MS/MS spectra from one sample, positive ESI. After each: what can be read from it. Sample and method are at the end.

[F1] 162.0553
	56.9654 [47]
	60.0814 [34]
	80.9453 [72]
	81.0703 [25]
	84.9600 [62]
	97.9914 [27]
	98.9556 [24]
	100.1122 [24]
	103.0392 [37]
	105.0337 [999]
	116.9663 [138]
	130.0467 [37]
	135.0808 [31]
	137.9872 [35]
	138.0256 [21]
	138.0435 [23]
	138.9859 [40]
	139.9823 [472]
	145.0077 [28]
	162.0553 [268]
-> Ion formula C9H8NO2+; adduct and structure open. May be an in-source fragment. Estimated probability 0.93. Eluted at 1.5 min.
Peaks: 105.0337: C7H5O+ loss of C2H3NO; 162.0553: precursor

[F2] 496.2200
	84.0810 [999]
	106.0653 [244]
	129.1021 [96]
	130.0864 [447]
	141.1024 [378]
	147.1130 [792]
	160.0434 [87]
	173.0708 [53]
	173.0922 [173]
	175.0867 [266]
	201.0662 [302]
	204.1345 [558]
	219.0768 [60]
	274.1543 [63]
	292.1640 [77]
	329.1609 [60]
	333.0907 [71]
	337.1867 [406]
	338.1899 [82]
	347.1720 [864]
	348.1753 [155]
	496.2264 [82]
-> C22H34N5O6S+; most likely C22H33N5O6S as [M+H]+. No structure assigned. Estimated probability 0.99. Eluted at 1.5 min.
Peaks: 84.0810: C5H10N+; 106.0653: C7H8N+; 129.1021: C6H13N2O+; 130.0864: C6H12NO2+; 141.1024: C7H13N2O+; 147.1130: C6H15N2O2+; 160.0434: C6H10NO2S+; 173.0708: C10H9N2O+; 173.0922: C7H13N2O3+; 175.0867: C10H11N2O+; 204.1345: C8H18N3O3+; 219.0768: C11H11N2O3+; 274.1543: C15H20N3O2+; 329.1609: C17H21N4O3+; 333.0907: C16H17N2O4S+; 337.1867: C16H25N4O4+; 347.1720: C17H23N4O4+; 496.2264: precursor
Chance of each structure for C22H33N5O6S [M+H]+: CC1(C)SC(C(NC(=O)C(N)c2ccccc2)C(=O)NCCCCC(N)C(=O)O)NC1C(=O)O (in silico), p=22%; something else, p=78%

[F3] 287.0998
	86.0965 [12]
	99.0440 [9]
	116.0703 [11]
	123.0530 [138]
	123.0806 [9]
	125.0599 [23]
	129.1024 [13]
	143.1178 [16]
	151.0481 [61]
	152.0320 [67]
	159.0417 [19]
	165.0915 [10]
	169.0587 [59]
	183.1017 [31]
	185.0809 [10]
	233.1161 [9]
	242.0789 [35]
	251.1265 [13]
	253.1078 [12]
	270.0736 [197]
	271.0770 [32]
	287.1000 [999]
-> Phenylacetylglutamine, NC(=O)CCC(NC(=O)Cc1ccccc1)C(=O)O; C13H16N2O4, [M+Na]+. No standard was run. Estimated probability 0.91. Eluted at 1.6 min.
Peaks: 86.0965: C5H12N+; 99.0440: C5H7O2+; 116.0703: C5H10NO2+; 123.0530: C4H8N2NaO+; 123.0806: C8H11O+; 125.0599: C7H9O2+; 129.1024: C6H13N2O+; 151.0481: C5H8N2NaO2+; 152.0320: C5H7NNaO3+; 159.0417: C8H8NaO2+; 165.0915: C10H13O2+; 169.0587: C5H10N2NaO3+; 183.1017: C10H15O3+; 185.0809: C9H13O4+; 242.0789: C12H13NNaO3+ loss of CH3NO; 270.0736: C13H13NNaO4+ loss of NH3; 287.1000: precursor
Chance of each structure for C13H16N2O4 [M+Na]+: Phenylacetylglutamine, NC(=O)CCC(NC(=O)Cc1ccccc1)C(=O)O, p=91%; something else, p=9%

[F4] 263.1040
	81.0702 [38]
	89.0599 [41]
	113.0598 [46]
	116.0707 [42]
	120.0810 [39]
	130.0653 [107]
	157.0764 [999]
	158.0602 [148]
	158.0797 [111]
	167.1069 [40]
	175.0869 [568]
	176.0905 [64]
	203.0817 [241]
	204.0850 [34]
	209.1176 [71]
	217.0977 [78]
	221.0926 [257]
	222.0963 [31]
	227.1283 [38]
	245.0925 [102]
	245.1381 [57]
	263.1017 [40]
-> C13H15N2O4+; most likely C13H14N2O4 as [M+H]+. No structure assigned. Likely class: Indoles and derivatives. Estimated probability 0.96. Eluted at 1.7 min.
Peaks: 89.0599: C4H9O2+; 113.0598: C6H9O2+; 116.0707: C5H10NO2+; 130.0653: C9H8N+; 157.0764: C10H9N2+; 158.0602: C10H8NO+; 167.1069: C10H15O2+ loss of C3N2O2; 175.0869: C10H11N2O+ loss of C3H4O3; 203.0817: C11H11N2O2+ loss of C2H4O2; 217.0977: C12H13N2O2+ loss of CH2O2; 221.0926: C11H13N2O3+ loss of C2H2O; 245.0925: C13H13N2O3+ loss of H2O; 263.1017: precursor
Chance of each structure for C13H14N2O4 [M+H]+: CC(=O)N1C(C(=O)O)CC2(O)c3ccccc3NC12, p=40%; 2-acetamido-3-(2-oxo-1,3-dihydroindol-3-yl)propanoic acid, CC(=O)NC(CC1C(=O)Nc2ccccc21)C(=O)O, p=16%; something else, p=44%

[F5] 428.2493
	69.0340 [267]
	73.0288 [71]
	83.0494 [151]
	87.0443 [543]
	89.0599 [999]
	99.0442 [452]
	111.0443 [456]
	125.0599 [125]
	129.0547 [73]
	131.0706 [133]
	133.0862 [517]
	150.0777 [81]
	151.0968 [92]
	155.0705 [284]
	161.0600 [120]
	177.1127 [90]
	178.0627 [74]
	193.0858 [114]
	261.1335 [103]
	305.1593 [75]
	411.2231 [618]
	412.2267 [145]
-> C18H38NO10+; most likely C18H34O10 as [M+NH4]+. No structure assigned. Estimated probability 0.97. Eluted at 1.8 min.
Peaks: 69.0340: C4H5O+; 73.0288: C3H5O2+; 83.0494: C5H7O+; 87.0443: C4H7O2+; 89.0599: C4H9O2+; 99.0442: C5H7O2+; 111.0443: C6H7O2+; 125.0599: C7H9O2+; 129.0547: C6H9O3+; 131.0706: C6H11O3+; 133.0862: C6H13O3+; 151.0968: C6H15O4+; 155.0705: C8H11O3+; 161.0600: C10H9O2+; 177.1127: C8H17O4+; 193.0858: C11H13O3+; 411.2231: C18H35O10+ loss of NH3

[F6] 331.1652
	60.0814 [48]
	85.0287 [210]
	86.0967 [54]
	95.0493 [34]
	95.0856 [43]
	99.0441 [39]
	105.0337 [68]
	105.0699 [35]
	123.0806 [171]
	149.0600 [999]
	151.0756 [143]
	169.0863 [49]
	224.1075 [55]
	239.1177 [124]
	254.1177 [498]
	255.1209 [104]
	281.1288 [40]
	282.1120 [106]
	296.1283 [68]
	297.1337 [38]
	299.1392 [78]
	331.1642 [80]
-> Ion formula C18H23N2O4+; adduct and structure open. Estimated probability 0.97. Eluted at 1.8 min.
Peaks: 60.0814: C3H10N+; 85.0287: C4H5O2+; 86.0967: C5H12N+; 95.0856: C7H11+; 105.0337: C7H5O+; 123.0806: C8H11O+; 149.0600: C9H9O2+; 151.0756: C9H11O2+; 169.0863: C9H13O3+; 224.1075: C15H14NO+; 239.1177: C15H15N2O+ loss of C3H8O3; 254.1177: C16H16NO2+ loss of C2H7NO2; 281.1288: C17H17N2O2+ loss of CH6O2; 282.1120: C17H16NO3+ loss of CH7NO; 296.1283: C18H18NO3+ loss of H2O + NH3; 299.1392: C17H19N2O3+ loss of CH4O; 331.1642: precursor

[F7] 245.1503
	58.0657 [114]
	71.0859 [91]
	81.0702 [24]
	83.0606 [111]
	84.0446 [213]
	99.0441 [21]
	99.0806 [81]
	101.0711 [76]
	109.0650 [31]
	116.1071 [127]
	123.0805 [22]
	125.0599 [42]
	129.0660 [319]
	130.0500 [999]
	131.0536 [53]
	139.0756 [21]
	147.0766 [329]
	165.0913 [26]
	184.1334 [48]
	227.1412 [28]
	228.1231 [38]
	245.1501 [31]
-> [M+H]+ of C11H20N2O4; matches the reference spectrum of CCCCCC(=O)NC(CCC(N)=O)C(=O)O. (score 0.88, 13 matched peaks). Eluted at 1.9 min.
Peaks: 71.0859: C5H11+ from *CCCCC; 83.0606: C4H7N2+; 84.0446: C4H6NO+; 99.0806: C6H11O+ from *C(=O)CCCCC; 101.0711: C4H9N2O+; 116.1071: C6H14NO+ from *NC(=O)CCCCC; 129.0660: C5H9N2O2+; 130.0500: C5H8NO3+ from *C(CCC(N)=O)C(=O)O; 147.0766: C5H11N2O3+ from *NC(CCC(N)=O)C(=O)O; 228.1231: C11H18NO4+ loss of NH3; 245.1501: precursor

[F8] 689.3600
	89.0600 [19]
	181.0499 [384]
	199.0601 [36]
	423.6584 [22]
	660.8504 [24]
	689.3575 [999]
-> Unknown. Eluted at 1.9 min.

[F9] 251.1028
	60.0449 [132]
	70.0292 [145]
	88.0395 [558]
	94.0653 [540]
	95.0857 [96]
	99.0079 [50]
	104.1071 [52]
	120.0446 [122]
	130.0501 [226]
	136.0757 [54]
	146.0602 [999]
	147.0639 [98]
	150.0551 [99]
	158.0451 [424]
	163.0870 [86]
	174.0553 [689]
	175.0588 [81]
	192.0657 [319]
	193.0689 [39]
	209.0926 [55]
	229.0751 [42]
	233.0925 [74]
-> [M+H]+ of C12H14N2O4; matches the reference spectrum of CC(=O)NC(CC(=O)c1ccccc1N)C(=O)O. No standard was run, so an isomer is possible. Eluted at 2.0 min.
Peaks: 60.0449: C2H6NO+; 70.0292: C3H4NO+; 88.0395: C3H6NO2+; 94.0653: C6H8N+ from *c1ccccc1N; 95.0857: C7H11+; 99.0079: C4H3O3+; 120.0446: C7H6NO+ from *C(=O)c1ccccc1N; 130.0501: C5H8NO3+ from *CC(NC(C)=O)C(=O)O; 136.0757: C8H10NO+ from *CC(=O)c1ccccc1N; 146.0602: C9H8NO+; 150.0551: C8H8NO2+; 158.0451: C6H8NO4+ from *C(=O)CC(NC(C)=O)C(=O)O; 163.0870: C9H11N2O+ loss of C3H4O3; 174.0553: C10H8NO2+ loss of C2H7NO2; 192.0657: C10H10NO3+ from *C(CC(=O)c1ccccc1N)C(=O)O; 209.0926: C10H13N2O3+ loss of C2H2O; 233.0925: C12H13N2O3+ loss of H2O

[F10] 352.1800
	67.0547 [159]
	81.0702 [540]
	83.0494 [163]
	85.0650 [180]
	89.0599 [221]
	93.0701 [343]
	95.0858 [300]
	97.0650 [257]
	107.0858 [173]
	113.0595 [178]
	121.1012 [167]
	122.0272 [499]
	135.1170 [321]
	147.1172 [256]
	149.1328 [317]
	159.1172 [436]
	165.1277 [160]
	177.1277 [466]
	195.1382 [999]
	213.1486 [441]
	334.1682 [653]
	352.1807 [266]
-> C15H30NO6S+; most likely C15H29NO6S as [M+H]+. No structure assigned. Likely class: Carboxylic acids and derivatives. Estimated probability 0.90. Eluted at 2.0 min.
Peaks: 67.0547: C5H7+; 81.0702: C6H9+; 83.0494: C5H7O+; 85.0650: C5H9O+; 89.0599: C4H9O2+; 93.0701: C7H9+; 95.0858: C7H11+; 97.0650: C6H9O+; 107.0858: C8H11+; 113.0595: C6H9O2+; 121.1012: C9H13+; 122.0272: C3H8NO2S+; 135.1170: C10H15+; 147.1172: C11H15+; 149.1328: C11H17+; 159.1172: C12H15+; 165.1277: C11H17O+; 177.1277: C12H17O+; 195.1382: C12H19O2+; 213.1486: C12H21O3+; 334.1682: C15H28NO5S+ loss of H2O; 352.1807: precursor

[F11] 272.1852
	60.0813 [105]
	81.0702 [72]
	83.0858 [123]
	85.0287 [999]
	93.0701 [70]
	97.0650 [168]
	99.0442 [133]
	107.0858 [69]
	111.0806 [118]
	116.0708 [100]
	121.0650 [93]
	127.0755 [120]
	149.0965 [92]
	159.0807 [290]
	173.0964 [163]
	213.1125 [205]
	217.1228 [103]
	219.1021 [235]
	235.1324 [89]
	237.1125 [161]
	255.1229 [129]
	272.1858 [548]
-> Fragments are those of a acylcarnitine. Mass fits CAR 7:1, C14H25NO4, as [M+H]+. Double-bond position and branching are not determined. Eluted at 2.1 min.
Peaks: 60.0813: C3H10N+; 81.0702: C6H9+; 83.0858: C6H11+; 85.0287: C4H5O2+; 93.0701: C7H9+; 97.0650: C6H9O+; 99.0442: C5H7O2+; 107.0858: C8H11+; 111.0806: C7H11O+; 116.0708: C5H10NO2+; 121.0650: C8H9O+; 127.0755: C7H11O2+; 149.0965: C10H13O+; 159.0807: C11H11O+; 173.0964: C12H13O+ loss of C2H13NO3; 213.1125: C11H17O4+ loss of C3H9N; 272.1858: precursor

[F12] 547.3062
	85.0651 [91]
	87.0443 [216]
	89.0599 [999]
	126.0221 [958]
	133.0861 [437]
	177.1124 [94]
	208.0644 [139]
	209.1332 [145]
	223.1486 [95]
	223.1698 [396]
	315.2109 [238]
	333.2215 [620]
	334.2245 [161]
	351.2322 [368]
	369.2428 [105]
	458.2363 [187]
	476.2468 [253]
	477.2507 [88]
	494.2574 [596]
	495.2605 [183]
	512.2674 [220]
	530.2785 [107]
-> C26H47N2O8S+; most likely C26H43NO8S as [M+NH4]+. No structure assigned. Likely class: Steroids and steroid derivatives. Estimated probability 0.98. Eluted at 2.3 min.
Peaks: 85.0651: C5H9O+; 87.0443: C4H7O2+; 89.0599: C4H9O2+; 126.0221: C2H8NO3S+; 133.0861: C6H13O3+; 177.1124: C8H17O4+; 208.0644: C7H14NO4S+; 223.1698: C14H23O2+; 315.2109: C16H31N2O2S+; 458.2363: C26H36NO4S+ loss of H11NO4; 476.2468: C26H38NO5S+ loss of H9NO3; 494.2574: C26H40NO6S+ loss of 2 H2O + NH3; 512.2674: C26H42NO7S+ loss of H2O + NH3; 530.2785: C26H44NO8S+ loss of NH3
Chance of each structure for C26H43NO8S [M+NH4]+: CC(C=CC(=O)NCCS(=O)(=O)O)C1CCC2C3C(O)C(O)C4CC(O)CCC4(C)C3CC(O)C12C, p=22%; something else, p=78%

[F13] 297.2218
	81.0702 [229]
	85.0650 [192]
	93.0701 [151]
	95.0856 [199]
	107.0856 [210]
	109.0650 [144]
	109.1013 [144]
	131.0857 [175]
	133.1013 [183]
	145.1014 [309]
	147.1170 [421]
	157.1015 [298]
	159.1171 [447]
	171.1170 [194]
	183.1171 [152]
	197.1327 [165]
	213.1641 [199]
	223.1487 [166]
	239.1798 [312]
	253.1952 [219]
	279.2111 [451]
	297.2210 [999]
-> Ion formula C21H29O+; adduct and structure open. Estimated probability 1.00. Eluted at 2.6 min.
Peaks: 81.0702: C6H9+; 85.0650: C5H9O+; 93.0701: C7H9+; 95.0856: C7H11+; 107.0856: C8H11+; 109.0650: C7H9O+; 109.1013: C8H13+; 131.0857: C10H11+; 133.1013: C10H13+; 145.1014: C11H13+; 147.1170: C11H15+; 157.1015: C12H13+; 159.1171: C12H15+; 171.1170: C13H15+; 183.1171: C14H15+; 197.1327: C15H17+; 213.1641: C16H21+ loss of C5H8O; 223.1487: C17H19+ loss of C4H10O; 239.1798: C18H23+ loss of C3H6O; 253.1952: C19H25+ loss of C2H4O; 279.2111: C21H27+ loss of H2O; 297.2210: precursor

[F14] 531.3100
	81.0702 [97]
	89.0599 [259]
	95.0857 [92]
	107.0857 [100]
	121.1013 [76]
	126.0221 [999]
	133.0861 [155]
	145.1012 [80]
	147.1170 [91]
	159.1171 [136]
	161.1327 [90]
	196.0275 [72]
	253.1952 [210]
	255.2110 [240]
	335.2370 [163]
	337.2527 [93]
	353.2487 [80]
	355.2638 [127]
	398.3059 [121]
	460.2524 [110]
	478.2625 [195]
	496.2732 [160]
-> C26H47N2O7S+; most likely C26H43NO7S as [M+NH4]+. No structure assigned. Likely class: Steroids and steroid derivatives. Estimated probability 0.93. Eluted at 2.6 min.
Peaks: 81.0702: C6H9+; 95.0857: C7H11+; 107.0857: C8H11+; 121.1013: C9H13+; 126.0221: C2H8NO3S+; 145.1012: C11H13+; 147.1170: C11H15+; 159.1171: C12H15+; 161.1327: C12H17+; 196.0275: C5H10NO5S+; 253.1952: C19H25+; 255.2110: C19H27+; 355.2638: C24H35O2+; 460.2524: C26H38NO4S+ loss of H9NO3; 478.2625: C26H40NO5S+ loss of 2 H2O + NH3; 496.2732: C26H42NO6S+ loss of H2O + NH3

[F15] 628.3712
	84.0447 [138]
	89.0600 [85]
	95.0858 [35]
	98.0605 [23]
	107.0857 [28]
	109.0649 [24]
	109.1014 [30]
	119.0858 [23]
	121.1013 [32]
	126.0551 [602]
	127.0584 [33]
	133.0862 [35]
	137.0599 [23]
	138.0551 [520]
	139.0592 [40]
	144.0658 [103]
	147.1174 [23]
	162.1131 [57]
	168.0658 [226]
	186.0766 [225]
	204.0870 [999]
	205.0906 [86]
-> Ion formula C32H54NO11+; adduct and structure open. Estimated probability 0.98. Eluted at 2.7 min.
Peaks: 84.0447: C4H6NO+; 89.0600: C4H9O2+; 126.0551: C6H8NO2+; 138.0551: C7H8NO2+; 144.0658: C6H10NO3+; 162.1131: C7H16NO3+; 168.0658: C8H10NO3+; 186.0766: C8H12NO4+; 204.0870: C8H14NO5+

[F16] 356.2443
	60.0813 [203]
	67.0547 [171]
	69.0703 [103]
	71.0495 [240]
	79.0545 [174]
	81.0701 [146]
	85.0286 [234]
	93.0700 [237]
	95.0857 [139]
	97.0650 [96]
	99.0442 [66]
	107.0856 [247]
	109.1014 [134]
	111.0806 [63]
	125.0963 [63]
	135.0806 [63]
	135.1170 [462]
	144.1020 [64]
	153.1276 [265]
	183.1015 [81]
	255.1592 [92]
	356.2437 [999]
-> Level 3: CAR 12:2;O | C19H33NO5 | [M+H]+. Only the carbons, unsaturation and extra oxygens of the chain are known. Eluted at 2.8 min.
Peaks: 60.0813: C3H10N+; 67.0547: C5H7+; 69.0703: C5H9+; 71.0495: C4H7O+; 79.0545: C6H7+; 81.0701: C6H9+; 85.0286: C4H5O2+; 93.0700: C7H9+; 95.0857: C7H11+; 97.0650: C6H9O+; 99.0442: C5H7O2+; 107.0856: C8H11+; 109.1014: C8H13+; 111.0806: C7H11O+; 125.0963: C8H13O+; 135.0806: C9H11O+; 135.1170: C10H15+; 144.1020: C7H14NO2+; 153.1276: C10H17O+; 183.1015: C10H15O3+; 255.1592: C14H23O4+; 356.2437: precursor

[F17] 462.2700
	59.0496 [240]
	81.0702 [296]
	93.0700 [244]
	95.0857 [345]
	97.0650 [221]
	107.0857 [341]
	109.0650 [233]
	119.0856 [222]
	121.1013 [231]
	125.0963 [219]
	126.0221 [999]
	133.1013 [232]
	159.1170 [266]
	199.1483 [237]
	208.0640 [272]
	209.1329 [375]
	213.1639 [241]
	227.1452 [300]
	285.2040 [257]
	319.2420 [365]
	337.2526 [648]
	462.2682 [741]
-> Level 3: related to the [M+H-2H2O]+ ion of (((7a,12b)-7,12-dihydroxy-24-oxocholan-24-yl)amino)ethanesulfonic acid, CC(CCC(=O)NCCS(=O)(=O)O)C1CCC2C3C(O)CC4CCCCC4(C)C3CC(O)C12C, with -H2 (-2.0157 Da). That gives C26H40NO4S+. The formula is firmer than the structure. Eluted at 2.8 min.
Peaks: 81.0702: C6H9+; 93.0700: C7H9+; 95.0857: C7H11+; 107.0857: C8H11+; 119.0856: C9H11+; 121.1013: C9H13+; 126.0221: C2H8NO3S+; 133.1013: C10H13+; 159.1170: C12H15+; 199.1483: C15H19+; 208.0640: C7H14NO4S+; 209.1329: C16H17+; 213.1639: C16H21+; 319.2420: C24H31+; 337.2526: C24H33O+; 462.2682: precursor

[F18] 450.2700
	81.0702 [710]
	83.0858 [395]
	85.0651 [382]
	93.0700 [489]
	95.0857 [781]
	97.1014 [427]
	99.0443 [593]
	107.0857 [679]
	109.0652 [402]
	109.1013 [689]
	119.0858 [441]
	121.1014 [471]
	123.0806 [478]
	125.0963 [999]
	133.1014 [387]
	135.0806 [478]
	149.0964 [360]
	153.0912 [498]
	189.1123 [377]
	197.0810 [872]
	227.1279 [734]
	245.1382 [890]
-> Ion formula C21H40NO9+; adduct and structure open. Another ion of the same compound would help confirm this. Estimated probability 0.93. Eluted at 2.8 min.
Peaks: 81.0702: C6H9+; 83.0858: C6H11+; 85.0651: C5H9O+; 93.0700: C7H9+; 95.0857: C7H11+; 97.1014: C7H13+; 99.0443: C5H7O2+; 107.0857: C8H11+; 109.0652: C7H9O+; 109.1013: C8H13+; 119.0858: C9H11+; 121.1014: C9H13+; 123.0806: C8H11O+; 125.0963: C8H13O+; 133.1014: C10H13+; 135.0806: C9H11O+; 149.0964: C10H13O+; 153.0912: C9H13O2+; 189.1123: C9H17O4+; 197.0810: C10H13O4+; 227.1279: C12H19O4+; 245.1382: C12H21O5+

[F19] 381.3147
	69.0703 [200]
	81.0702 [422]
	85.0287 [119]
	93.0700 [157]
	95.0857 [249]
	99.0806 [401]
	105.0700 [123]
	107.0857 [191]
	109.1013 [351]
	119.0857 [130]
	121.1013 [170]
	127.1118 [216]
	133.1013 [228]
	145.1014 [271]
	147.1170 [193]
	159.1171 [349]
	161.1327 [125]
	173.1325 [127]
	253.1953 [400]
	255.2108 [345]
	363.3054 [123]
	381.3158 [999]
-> Ion formula C27H41O+; adduct and structure open. Estimated probability 0.98. Eluted at 2.8 min.
Peaks: 69.0703: C5H9+; 81.0702: C6H9+; 93.0700: C7H9+; 95.0857: C7H11+; 99.0806: C6H11O+; 105.0700: C8H9+; 107.0857: C8H11+; 109.1013: C8H13+; 119.0857: C9H11+; 121.1013: C9H13+; 127.1118: C8H15O+; 133.1013: C10H13+; 145.1014: C11H13+; 147.1170: C11H15+; 159.1171: C12H15+; 161.1327: C12H17+; 173.1325: C13H17+; 253.1953: C19H25+; 255.2108: C19H27+; 363.3054: C27H39+ loss of H2O; 381.3158: precursor

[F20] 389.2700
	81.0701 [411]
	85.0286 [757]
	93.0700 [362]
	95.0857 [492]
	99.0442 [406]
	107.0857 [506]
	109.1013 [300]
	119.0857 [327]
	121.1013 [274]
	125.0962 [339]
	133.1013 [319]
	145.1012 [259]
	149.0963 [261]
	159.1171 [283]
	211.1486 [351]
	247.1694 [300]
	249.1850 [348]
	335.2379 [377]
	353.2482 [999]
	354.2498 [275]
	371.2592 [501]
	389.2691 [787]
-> Ion formula C24H37O4+; adduct and structure open. Likely class: Steroids and steroid derivatives. Estimated probability 1.00. Eluted at 2.9 min.
Peaks: 81.0701: C6H9+; 85.0286: C4H5O2+; 93.0700: C7H9+; 95.0857: C7H11+; 99.0442: C5H7O2+; 107.0857: C8H11+; 109.1013: C8H13+; 119.0857: C9H11+; 121.1013: C9H13+; 125.0962: C8H13O+; 133.1013: C10H13+; 145.1012: C11H13+; 149.0963: C10H13O+; 159.1171: C12H15+; 211.1486: C16H19+; 247.1694: C16H23O2+; 249.1850: C16H25O2+; 335.2379: C24H31O+ loss of 3 H2O; 353.2482: C24H33O2+ loss of 2 H2O; 371.2592: C24H35O3+ loss of H2O; 389.2691: precursor

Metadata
Organism or sample type: Homo sapiens
Acquired on: Q Exactive
Study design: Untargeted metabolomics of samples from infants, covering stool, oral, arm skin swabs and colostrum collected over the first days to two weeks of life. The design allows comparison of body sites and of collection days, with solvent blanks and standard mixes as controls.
Sample: extract: ethanol-water (9:1); time: day 9; method: C18 reverse phase, positive ESI, Q Exactive; material: feces
MassIVE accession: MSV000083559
